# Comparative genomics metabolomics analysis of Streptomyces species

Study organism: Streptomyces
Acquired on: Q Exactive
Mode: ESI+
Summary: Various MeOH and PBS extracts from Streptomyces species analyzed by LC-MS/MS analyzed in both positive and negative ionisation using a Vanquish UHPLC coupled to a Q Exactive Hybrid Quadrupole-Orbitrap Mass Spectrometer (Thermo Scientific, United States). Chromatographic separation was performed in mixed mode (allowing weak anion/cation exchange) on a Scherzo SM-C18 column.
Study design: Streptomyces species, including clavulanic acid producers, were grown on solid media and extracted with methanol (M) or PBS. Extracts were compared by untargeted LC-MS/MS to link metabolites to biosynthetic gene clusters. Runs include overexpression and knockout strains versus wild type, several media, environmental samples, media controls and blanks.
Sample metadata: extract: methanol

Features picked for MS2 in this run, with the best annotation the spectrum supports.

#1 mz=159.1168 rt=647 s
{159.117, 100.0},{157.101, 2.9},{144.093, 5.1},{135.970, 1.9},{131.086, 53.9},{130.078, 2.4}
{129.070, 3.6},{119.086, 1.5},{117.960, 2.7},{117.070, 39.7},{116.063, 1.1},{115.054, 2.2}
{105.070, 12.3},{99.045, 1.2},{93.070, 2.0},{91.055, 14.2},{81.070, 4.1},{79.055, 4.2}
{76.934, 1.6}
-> Ion formula C12H15+; adduct and structure open.
Fragment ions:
79.055: C6H7+ (loss of C6H8)
81.070: C6H9+ (loss of C6H6)
91.055: C7H7+ (loss of C5H8)
105.070: C8H9+ (loss of C4H6)
117.070: C9H9+ (loss of C3H6)
129.070: C10H9+ (loss of C2H6)
131.086: C10H11+ (loss of C2H4)
159.117: C12H15+ (precursor)

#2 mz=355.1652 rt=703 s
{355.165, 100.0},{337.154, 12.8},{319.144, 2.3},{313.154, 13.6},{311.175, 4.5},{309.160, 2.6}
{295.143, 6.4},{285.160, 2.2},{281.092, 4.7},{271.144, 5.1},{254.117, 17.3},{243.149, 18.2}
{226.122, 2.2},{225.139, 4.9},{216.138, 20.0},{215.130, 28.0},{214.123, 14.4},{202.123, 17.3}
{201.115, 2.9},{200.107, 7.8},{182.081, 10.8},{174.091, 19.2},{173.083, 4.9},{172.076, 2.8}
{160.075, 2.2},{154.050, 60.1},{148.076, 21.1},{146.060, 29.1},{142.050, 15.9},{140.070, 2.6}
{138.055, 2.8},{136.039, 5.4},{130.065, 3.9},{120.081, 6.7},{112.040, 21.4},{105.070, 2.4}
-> Tentative composition C20H23N2O4+. Possibly formed in the source.
Fragment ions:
105.070: C8H9+
112.040: C5H6NO2+
120.081: C8H10N+
130.065: C9H8N+
136.039: C7H6NO2+
138.055: C7H8NO2+
140.070: C7H10NO2+
142.050: C6H8NO3+
146.060: C9H8NO+
148.076: C9H10NO+
154.050: C7H8NO3+
172.076: C11H10NO+
174.091: C11H12NO+
182.081: C9H12NO3+
200.107: C13H14NO+
202.123: C13H16NO+
214.123: C14H16NO+
215.130: C14H17NO+•
216.138: C14H18NO+
225.139: C15H17N2+
243.149: C15H19N2O+
254.117: C16H16NO2+
281.092: C16H13N2O3+ (loss of C4H10O)
355.165: C20H23N2O4+ (precursor)
